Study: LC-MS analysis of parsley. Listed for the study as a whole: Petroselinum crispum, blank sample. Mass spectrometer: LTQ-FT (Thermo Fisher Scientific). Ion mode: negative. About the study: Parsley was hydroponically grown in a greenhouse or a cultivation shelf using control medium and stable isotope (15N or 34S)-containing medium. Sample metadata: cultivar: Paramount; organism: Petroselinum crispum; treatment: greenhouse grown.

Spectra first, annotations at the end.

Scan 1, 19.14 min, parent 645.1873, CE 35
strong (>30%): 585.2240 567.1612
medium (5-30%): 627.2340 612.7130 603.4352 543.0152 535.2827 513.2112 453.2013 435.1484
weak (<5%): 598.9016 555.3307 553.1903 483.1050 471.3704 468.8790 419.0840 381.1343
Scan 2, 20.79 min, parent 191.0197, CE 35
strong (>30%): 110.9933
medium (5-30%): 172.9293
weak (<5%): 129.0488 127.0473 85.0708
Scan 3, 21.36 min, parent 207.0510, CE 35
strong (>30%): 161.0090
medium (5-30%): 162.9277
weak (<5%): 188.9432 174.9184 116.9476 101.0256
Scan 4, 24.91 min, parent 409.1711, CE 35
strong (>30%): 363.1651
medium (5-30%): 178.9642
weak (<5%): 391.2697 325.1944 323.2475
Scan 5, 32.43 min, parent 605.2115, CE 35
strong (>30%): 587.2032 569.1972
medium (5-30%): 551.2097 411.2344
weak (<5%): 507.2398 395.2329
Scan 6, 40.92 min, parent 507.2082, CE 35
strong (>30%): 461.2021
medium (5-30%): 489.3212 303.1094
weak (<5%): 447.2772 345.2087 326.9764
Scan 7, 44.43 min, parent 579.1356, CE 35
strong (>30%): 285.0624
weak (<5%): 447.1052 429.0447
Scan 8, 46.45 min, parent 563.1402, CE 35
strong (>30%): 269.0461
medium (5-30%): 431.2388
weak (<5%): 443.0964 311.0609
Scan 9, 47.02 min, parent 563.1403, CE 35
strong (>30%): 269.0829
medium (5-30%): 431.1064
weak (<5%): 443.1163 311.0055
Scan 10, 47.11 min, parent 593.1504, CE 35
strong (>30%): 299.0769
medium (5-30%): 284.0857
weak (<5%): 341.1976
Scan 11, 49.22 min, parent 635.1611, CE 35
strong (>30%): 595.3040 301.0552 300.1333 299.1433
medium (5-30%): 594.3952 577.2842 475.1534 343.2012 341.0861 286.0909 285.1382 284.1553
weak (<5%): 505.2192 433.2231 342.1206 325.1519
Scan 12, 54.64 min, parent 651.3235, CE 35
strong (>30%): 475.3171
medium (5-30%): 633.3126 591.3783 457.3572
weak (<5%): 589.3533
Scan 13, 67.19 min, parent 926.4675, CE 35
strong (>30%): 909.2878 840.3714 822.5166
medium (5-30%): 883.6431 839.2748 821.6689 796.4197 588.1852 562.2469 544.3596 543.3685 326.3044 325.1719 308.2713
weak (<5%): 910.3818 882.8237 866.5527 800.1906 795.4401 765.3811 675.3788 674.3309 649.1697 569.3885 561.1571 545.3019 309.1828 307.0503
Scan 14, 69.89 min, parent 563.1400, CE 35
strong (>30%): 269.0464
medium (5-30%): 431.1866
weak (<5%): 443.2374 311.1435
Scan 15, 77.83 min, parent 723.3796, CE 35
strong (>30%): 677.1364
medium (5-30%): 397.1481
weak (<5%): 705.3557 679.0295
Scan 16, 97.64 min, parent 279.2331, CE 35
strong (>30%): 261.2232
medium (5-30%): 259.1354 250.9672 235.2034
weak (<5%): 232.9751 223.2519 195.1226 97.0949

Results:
1 (645.1873): Best formula C32H33F3N2O7S as [M-H]-; not identified further.
2 (191.0197): The ion is C6H7O7-.
3 (207.0510): The ion is C7H11O7-.
4 (409.1711): The ion is C17H29O11-.
5 (605.2115): Best formula C25H30F3N10O3P as [M-H]-; not identified further.
6 (507.2082): Precursor ion composition C22H35O13-; no structure assigned.
7 (579.1356): The ion is C26H27O15-.
8 (563.1402): The ion is C26H27O14-.
9 (563.1403): The ion is C26H27O14-.
10 (593.1504): The ion is C27H29O15-.
11 (635.1611): The ion is C29H31O16-.
12 (651.3235): Peaks explained: 633.3126 C38H44F3N2OS-, 457.3572 C32H45N2-. Best formula C38H47F3N2O2S as [M-H]-; not identified further.
13 (926.4675): Not annotated.
14 (563.1400): The ion is C26H27O14-.
15 (723.3796): No annotation.
16 (279.2331): The ion is C18H31O2-. Possibly formed in the source.
